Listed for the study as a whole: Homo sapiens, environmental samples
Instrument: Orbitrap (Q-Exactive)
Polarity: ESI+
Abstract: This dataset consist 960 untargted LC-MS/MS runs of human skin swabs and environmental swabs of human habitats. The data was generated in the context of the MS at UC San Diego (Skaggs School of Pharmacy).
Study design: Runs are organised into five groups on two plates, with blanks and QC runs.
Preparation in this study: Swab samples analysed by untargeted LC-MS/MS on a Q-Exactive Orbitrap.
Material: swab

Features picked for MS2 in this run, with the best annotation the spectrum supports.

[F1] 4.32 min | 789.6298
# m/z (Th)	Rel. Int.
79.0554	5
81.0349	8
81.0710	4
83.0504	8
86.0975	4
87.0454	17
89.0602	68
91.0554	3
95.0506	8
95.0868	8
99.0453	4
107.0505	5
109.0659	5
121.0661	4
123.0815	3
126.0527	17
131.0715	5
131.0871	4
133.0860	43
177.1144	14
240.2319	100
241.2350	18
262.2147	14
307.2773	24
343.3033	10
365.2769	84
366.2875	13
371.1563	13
No confident match or formula.

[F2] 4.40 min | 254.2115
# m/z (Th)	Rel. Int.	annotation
81.0704	20	C6H9+
83.0861	15	C6H11+
93.0703	10	C7H9+
95.0859	31	C7H11+
97.0652	6	C6H9O+
97.1015	13	C7H13+
107.0870	11
109.1014	26	C8H13+
121.1013	19	C9H13+
123.1169	7	C9H15+
124.1123	7	C8H14N+
134.0600	23
135.1168	17	C10H15+
138.1277	10	C9H16N+
148.0755	16
149.1325	7	C11H17+
152.1432	13	C10H18N+
166.1589	7	C11H20N+ (loss of C4H8O2)
191.1794	15	C14H23+ (loss of CH5NO2)
195.1407	7
208.2058	36	C14H26N+ (loss of CH2O2)
209.1927	8
209.2123	6
218.1938	6
226.2166	7	C14H28NO+ (loss of CO)
236.2044	6
240.1253	14
254.2112	100	precursor
Ion formula C15H28NO2+; adduct and structure open.

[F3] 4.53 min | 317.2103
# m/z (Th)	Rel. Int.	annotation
81.0704	7	C6H9+
91.0556	6
95.0859	11	C7H11+
107.0870	6
109.1014	10	C8H13+
113.0599	10	C6H9O2+
121.1014	5	C9H13+
123.1169	14	C9H15+
125.0962	7	C8H13O+
135.1168	9	C10H15+
147.1166	6	C11H15+
149.0961	11	C10H13O+
153.1273	12	C10H17O+
171.1378	10	C10H19O2+
175.1115	6	C12H15O+
197.1323	7	C15H17+
211.1481	7	C16H19+
215.1429	15	C15H19O+
243.2100	6	C18H27+ (loss of C2H2O3)
253.1947	16	C19H25+ (loss of CH2O2 + H2O)
255.2107	5	C19H27+ (loss of CH2O3)
256.2631	11
271.2052	43	C19H27O+ (loss of CH2O2)
272.2084	10
273.2251	6
283.1904	7
299.1997	9	C20H27O2+ (loss of H2O)
317.2106	100	precursor
Ion formula C20H29O3+; adduct and structure open.

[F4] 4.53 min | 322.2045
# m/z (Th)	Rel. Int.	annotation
81.0704	1
91.0546	3
95.0859	2
109.1014	1
140.0375	100	C3H10NO3S+
141.0413	4
142.0331	3
171.1379	3
173.1323	2
233.0960	1
259.2054	3
262.2137	15
263.2178	1
322.2046	3	precursor
C15H32NO4S+; most likely C15H31NO4S as [M+H]+. No structure assigned. Likely class: Fatty Acyls.
Possible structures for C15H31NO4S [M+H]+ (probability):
  2-[dodecanoyl(methyl)amino]ethanesulfonic acid, CCCCCCCCCCCC(=O)N(C)CCS(=O)(=O)O: 0.51
  something else: 0.49

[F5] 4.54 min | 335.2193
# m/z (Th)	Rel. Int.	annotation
81.0704	8
93.0713	8
95.0870	12
105.0702	6	C8H9+
107.0858	9	C8H11+
109.1027	8
121.0649	15
121.1013	11	C9H13+
123.1185	6
125.0962	8	C8H13O+
127.0755	6
133.1013	6
135.1185	7
145.1010	8	C11H13+
147.1167	14	C11H15+
149.0596	10
159.1188	6
163.1118	7	C11H15O+
193.1221	6	C12H17O2+
201.1637	8	C15H21+
241.1261	8
243.2109	9	C18H27+ (loss of C2H4O4)
253.1949	7	C19H25+ (loss of CH6O4)
271.2052	27	C19H27O+ (loss of CH2O2 + H2O)
272.2086	6
289.2153	12	C19H29O2+ (loss of CH2O2)
317.2098	18	C20H29O3+ (loss of H2O)
335.2188	100	precursor
[M+H]+ of C20H30O4; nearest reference C=CC1(C)CC(O)C2(CCC3C(C)(C(=O)O)CCCC3(C)C2=O)C1, or a close isomer.

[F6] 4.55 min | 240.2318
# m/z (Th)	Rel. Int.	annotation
81.0704	3	C6H9+
83.0860	2	C6H11+
85.1017	2	C6H13+
86.0605	4	C4H8NO+
89.0601	1
91.0556	1
93.0703	1	C7H9+
95.0506	1
95.0859	6	C7H11+
97.1026	2
98.0604	1	C5H8NO+
99.0811	1	C6H11O+
105.0338	1
107.0859	2	C8H11+
109.1014	4	C8H13+
121.1028	1
123.1170	2	C9H15+
135.1183	1
142.1589	6	C9H20N+ (loss of C6H10O)
147.1183	1
183.1743	4	C12H23O+ (loss of C3H7N)
184.1807	1
184.2086	2
186.2217	4	C12H28N+ (loss of C3H2O)
195.1239	1
209.0598	3
223.1725	1
240.2319	100	precursor
Ion formula C15H30NO+; adduct and structure open. Possibly formed in the source.

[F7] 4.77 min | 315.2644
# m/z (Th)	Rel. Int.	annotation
81.0704	8	C6H9+
83.0860	7	C6H11+
93.0703	4
95.0859	11	C7H11+
97.1015	6	C7H13+
107.0858	4	C8H11+
109.1014	8	C8H13+
115.0868	100	C5H11N2O+
116.0708	17	C5H10NO2+
116.0901	6
121.1012	5	C9H13+
123.1168	4	C9H15+
125.0961	4	C8H13O+
133.0981	7
147.1168	5	C11H15+
149.0596	13	C9H9O2+
197.1324	8
199.1481	7
201.1635	7	C15H21+
226.2162	52	C14H28NO+ (loss of C3H7NO2)
227.2195	9
253.1947	13
270.2422	5	C16H32NO2+ (loss of CH3NO)
271.2051	34
287.2686	12	C16H35N2O2+ (loss of CO)
297.2533	13	C17H33N2O2+ (loss of H2O)
299.1998	4
315.2658	4	precursor
C17H35N2O3+; most likely C17H34N2O3 as [M+H]+. No structure assigned.

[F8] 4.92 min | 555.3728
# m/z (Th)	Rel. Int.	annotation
81.0704	2
87.0445	1
89.0602	12	C4H9O2+
97.1016	1
107.0858	1
125.0961	2
133.0859	7
177.1121	1
185.1534	100	C11H21O2+
186.1568	14
Ion formula C27H55O11+; adduct and structure open. Likely class: Fatty Acyls.

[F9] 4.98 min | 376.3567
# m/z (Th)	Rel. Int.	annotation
81.0703	3
83.0860	3
84.0448	5	C4H6NO+
86.0605	2
91.0546	24	C7H7+
95.0859	3
97.1014	2
107.0857	4	C8H11+
109.1013	2
115.0392	2
117.0701	2
119.0856	100	C9H11+
120.0889	12
121.1010	2
122.1092	2
123.1170	4
125.0961	6	C8H13O+
127.1118	2
143.0702	3
170.1173	2
201.1480	3
217.1429	2
226.2161	11	C14H28NO+
256.2630	16	C16H34NO+
257.2660	3
284.2943	11	C18H38NO+ (loss of C7H8)
285.2973	3
376.3572	97	precursor
Ion formula C25H46NO+; adduct and structure open.

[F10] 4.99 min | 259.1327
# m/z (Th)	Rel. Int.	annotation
76.0399	12
81.0712	5
83.0860	4
85.1025	3
93.0703	4	C7H9+
95.0859	100	C7H11+
96.0892	9
105.0338	27	C7H5O+
105.0714	4
107.0858	4	C8H11+
109.1016	6	C8H13+
119.0870	3
121.1027	4
129.0713	3
133.0665	3
133.1031	3
145.1031	4
147.0457	3
147.1185	3
157.1033	3
165.0545	20	C9H9O3+ (loss of C7H10)
166.0602	3
173.1323	4	C13H17+ (loss of C3H2O3)
181.0885	3
195.1197	4
213.1273	6	C15H17O+ (loss of CH2O2)
241.1219	14	C16H17O2+ (loss of H2O)
259.1326	24	precursor
Ion formula C16H19O3+; adduct and structure open.

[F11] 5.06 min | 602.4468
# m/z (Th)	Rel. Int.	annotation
83.0861	3
85.1017	18	C6H13+
87.0445	8	C4H7O2+
89.0601	100	C4H9O2+
90.0634	4
97.1015	7	C7H13+
107.0859	3
109.1014	4	C8H13+
117.0911	8	C6H13O2+
125.0961	10	C8H13O+
127.1482	3
131.0703	3
133.0859	53
134.0892	4
171.1013	3
171.1741	4
177.1120	18	C8H17O4+
189.1119	13	C9H17O4+
215.2002	8	C13H27O2+
221.1380	4
227.1274	22	C12H19O4+
259.2263	5	C15H31O3+
397.2196	7
399.2371	10
415.2293	5
569.3314	6
585.4220	5	C29H61O11+ (loss of NH3)
602.4492	3	precursor
C29H64NO11+; most likely C29H60O11 as [M+NH4]+. No structure assigned.
Possible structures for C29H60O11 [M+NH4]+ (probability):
  CCCCCCCCCOCCOCCOCCOCCOCCOCCOCCOCCOCCOCCO: 0.49
  something else: 0.51

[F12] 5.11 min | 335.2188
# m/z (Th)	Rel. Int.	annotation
81.0704	3	C6H9+
83.0860	2	C6H11+
85.1016	4	C6H13+
87.0444	1	C4H7O2+
89.0601	8
93.0712	2
95.0859	5	C7H11+
97.1016	1	C7H13+
103.0393	2	C4H7O3+
105.0349	1
105.0702	1	C8H9+
107.0870	1
109.1014	3	C8H13+
119.0870	1
121.1028	2
123.0805	16	C8H11O+
124.0853	2
133.0860	3
133.1011	1
145.1011	2	C11H13+
147.1185	1
159.1166	1	C12H15+
195.1224	2
199.1718	1
201.1634	4	C15H21+
271.2049	2	C17H28NaO+ (loss of CH2O2 + H2O)
319.2318	1
335.2187	100	precursor
Ion formula C18H32NaO4+; adduct and structure open. Another ion of the same compound would help confirm this.

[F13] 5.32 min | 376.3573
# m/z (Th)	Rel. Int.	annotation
81.0704	2
83.0860	2
89.0601	2
91.0546	6	C7H7+
93.0703	3	C7H9+
95.0859	2	C7H11+
97.1015	2
107.0859	1
109.1014	1
115.0543	2
117.0700	28	C9H9+
118.0732	3
119.0856	21	C9H11+
120.0889	3
135.0448	1
135.0803	48	C9H11O+
136.0836	5
136.1117	2	C9H14N+
140.0376	2
199.1690	2
240.2681	23	C16H34N+
241.2715	5
242.1249	2
242.2837	7	C16H36N+
243.2870	1
255.2309	1
297.2394	2
376.3572	100	precursor
Ion formula C25H46NO+; adduct and structure open.
Possible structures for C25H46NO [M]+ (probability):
  [2-(1-hydroxyethyl)phenyl]methyl-dimethyl-tetradecylazanium, CCCCCCCCCCCCCC[N+](C)(C)Cc1ccccc1C(C)O: 0.13
  something else: 0.87

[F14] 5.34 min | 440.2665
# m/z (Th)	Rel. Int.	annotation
81.0703	2
85.1017	4
87.0445	2
89.0601	15	C4H9O2+
91.0546	3
93.0702	2
95.0859	2
99.0080	30	C4H3O3+
100.0112	2
101.0236	15	C4H5O3+
102.0679	1
107.0857	1
109.1014	2
113.1326	5	C8H17+
117.0183	7	C4H5O4+
121.0648	4
133.0858	8
177.1120	3
180.9799	36	C4H5O6S+
181.9832	2
182.9741	1
198.9905	100	C4H7O7S+
199.9935	6
200.9841	3
227.2001	5	C14H27O2+
283.1749	1
402.3725	2
423.3286	1
C20H42NO7S+; most likely C20H38O7S as [M+NH4]+. No structure assigned.
Possible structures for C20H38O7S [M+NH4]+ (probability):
  Docusate, CCCCC(CC)COC(=O)CC(C(=O)OCC(CC)CCCC)S(=O)(=O)O: 0.07
  4-(5,8-diethyldodecan-6-yloxy)-4-oxo-3-sulfobutanoic acid, CCCCC(CC)CC(OC(=O)C(CC(=O)O)S(=O)(=O)O)C(CC)CCCC: 0.03
  CCCCCC(C)(C)OC(=O)CC(C(=O)OC(C)(C)CCCCC)S(=O)(=O)O: 0.03
  something else: 0.87

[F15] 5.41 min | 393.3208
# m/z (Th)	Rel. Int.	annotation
83.0861	2
85.1017	19	C6H13+
86.1049	1
87.0445	2
89.0602	100
90.0634	5
95.0858	1
97.1015	3
99.1172	2
107.0705	1
117.0912	2
133.0859	48
134.0892	4
149.0231	2
151.0963	3
155.1792	2
177.1119	8
195.1225	4
227.2002	27
228.2035	3
239.1486	13	C10H23O6+
240.1518	1
243.2316	2
309.2781	2
349.2939	1
393.3191	3	precursor
C21H45O6+; most likely C21H44O6 as [M+H]+. No structure assigned. Likely class: Organooxygen compounds.
Possible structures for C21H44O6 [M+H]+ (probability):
  2-[2-[2-[2-(2-undecoxyethoxy)ethoxy]ethoxy]ethoxy]ethanol, CCCCCCCCCCCOCCOCCOCCOCCOCCO: 0.48
  CCCCCCCC(C)CCOCCOCCOCCOCCOCCO: 0.07
  CCCCCCCCC(C)COCCOCCOCCOCCOCCO: 0.05
  CCC(C)CCCCCCCOCCOCCOCCOCCOCCO: 0.03
  something else: 0.37

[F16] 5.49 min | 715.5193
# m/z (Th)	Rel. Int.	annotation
83.0861	2
85.1017	16	C6H13+
86.1049	1
87.0445	12	C4H7O2+
89.0602	100	C4H9O2+
90.0634	5
97.1016	4
99.1171	2
107.0705	1
111.1170	2
113.1327	2
117.0912	10	C6H13O2+
131.0702	3
133.0859	50
134.0892	3
161.1173	2
169.1948	2
175.0962	2
177.1120	14	C8H17O4+
178.1151	1
213.2215	1
221.1380	2
227.1999	1
241.2158	2
257.2468	3
301.2734	1
309.2783	1
447.3467	2
Ion formula C36H75O13+; adduct and structure open. Likely class: Organooxygen compounds.

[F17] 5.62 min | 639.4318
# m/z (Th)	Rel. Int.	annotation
85.1017	3
86.0969	22	C5H12N+
89.0602	18
100.1124	100	C6H14N+
101.1156	6
133.0859	10
140.1432	3
146.1174	5	C7H16NO2+
154.1225	3
172.1329	5	C9H18NO2+
177.1119	3
200.1645	3
214.1437	2
228.1591	16	C12H22NO3+
229.1624	2
285.2168	12	C15H29N2O3+
286.2202	3
299.2324	25	C16H31N2O3+
300.2355	5
327.2273	26	C17H31N2O4+
328.2310	6
395.2534	2
440.3110	4
458.3218	7	C23H44N3O6+
611.4371	30	C32H59N4O7+ (loss of CO)
612.4401	14
613.4423	2
639.4323	12	precursor
C33H59N4O8+; most likely C33H58N4O8 as [M+H]+. No structure assigned. Likely class: Peptidomimetics.
Possible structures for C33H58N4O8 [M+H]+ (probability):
  Sporidesmolide-I, CC(C)CC1N=C(O)C(C(C)C)N=C(O)C(C(C)C)OC(=O)C(CC(C)C)N(C)C(=O)C(C(C)C)N=C(O)C(C(C)C)OC1=O: 0.30
  CC(C)CC1NC(=O)C(C(C)C)NC(=O)CC(C)COC(=O)C(CC(C)C)N(C)C(=O)C(C(C)C)NC(=O)C(C(C)C)OC1=O: 0.15
  something else: 0.55

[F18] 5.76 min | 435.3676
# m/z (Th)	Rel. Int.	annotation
83.0860	4
85.1017	31	C6H13+
86.1050	2
87.0445	5	C4H7O2+
87.0809	2
89.0601	100
90.0634	5
97.1015	6	C7H13+
99.1171	4	C7H15+
107.0706	2
111.1170	4	C8H15+
113.1326	3
117.0912	3
127.1481	1
133.0859	43
134.0891	3
151.0963	4
169.1949	2
177.1119	6
195.1225	3
213.2210	1
239.1485	12	C10H23O6+
240.1515	1
269.2469	2
301.2734	1
391.3408	1
435.3680	2	precursor
Ion formula C24H51O6+; adduct and structure open.

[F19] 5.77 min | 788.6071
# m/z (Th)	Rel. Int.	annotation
83.0860	4	C6H11+
85.0653	2
85.1016	43	C6H13+
86.1050	3
87.0445	15	C4H7O2+
89.0601	100	C4H9O2+
90.0634	5
97.1015	11	C7H13+
99.1171	6	C7H15+
111.1170	7	C8H15+
113.1326	4	C8H17+
117.0911	33	C6H13O2+
129.0908	3
131.0703	3
131.1066	4	C7H15O2+
133.0858	24
135.1014	2
161.1170	7	C8H17O3+
169.1947	5	C12H25+
173.1533	3
175.1325	4
177.1119	13	C8H17O4+
213.2208	4	C14H29O+
221.1378	3
257.2469	15	C16H33O2+
258.2504	3
301.2731	8	C18H37O3+
447.3462	3
C40H86NO13+; most likely C40H82O13 as [M+NH4]+. No structure assigned. Likely class: Organooxygen compounds.

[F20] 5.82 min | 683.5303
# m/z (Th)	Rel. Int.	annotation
83.0860	4	C6H11+
85.1017	45	C6H13+
86.1050	3
87.0445	12	C4H7O2+
87.0809	4
89.0601	100	C4H9O2+
90.0634	5
97.1015	9	C7H13+
99.1171	7	C7H15+
101.0601	3
103.0393	2
111.1170	7	C8H15+
113.1327	4	C8H17+
117.0911	22	C6H13O2+
127.1482	2
129.0909	2
131.1066	6	C7H15O2+
133.0858	15
161.1170	4
169.1949	6	C12H25+
175.1327	3
177.1119	10	C8H17O4+
213.2209	4	C14H29O+
221.1381	2
257.2470	10	C16H33O2+
258.2508	2
301.2733	5	C18H37O3+
447.3451	3
Ion formula C36H75O11+; adduct and structure open. Likely class: Organooxygen compounds.

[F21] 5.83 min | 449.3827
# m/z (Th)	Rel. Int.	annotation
83.0860	2
85.0653	1
85.1017	26	C6H13+
86.1050	2
87.0445	11	C4H7O2+
87.0809	2
89.0601	100
90.0634	5
97.1015	5	C7H13+
99.1171	3
107.0706	2
111.1170	3
113.1327	2
117.0911	1
129.0911	2
131.1066	13	C7H15O2+
132.1098	1
133.0859	1
147.1015	4
169.1950	1
257.2471	6	C16H33O2+
258.2498	1
283.2626	4
315.2886	4	C19H39O3+
447.3454	2
C25H53O6+; most likely C25H52O6 as [M+H]+. No structure assigned.

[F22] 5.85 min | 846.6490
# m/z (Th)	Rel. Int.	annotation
83.0860	5	C6H11+
85.1017	41	C6H13+
87.0445	17	C4H7O2+
87.0808	2
89.0601	100	C4H9O2+
90.0634	4
97.1015	10	C7H13+
99.1172	8	C7H15+
111.1170	8	C8H15+
113.1326	5	C8H17+
115.1119	3
117.0911	37	C6H13O2+
129.0909	3
131.0702	3
131.1067	5	C7H15O2+
133.0858	28
161.1170	8	C8H17O3+
169.1948	5	C12H25+
173.1534	5	C10H21O2+
175.1325	5	C9H19O3+
177.1119	14	C8H17O4+
213.2209	5	C14H29O+
221.1382	4
257.2470	17	C16H33O2+
258.2505	3
301.2732	9	C18H37O3+
447.3459	3
846.6538	3	precursor
C43H92NO14+; most likely C43H88O14 as [M+NH4]+. No structure assigned.
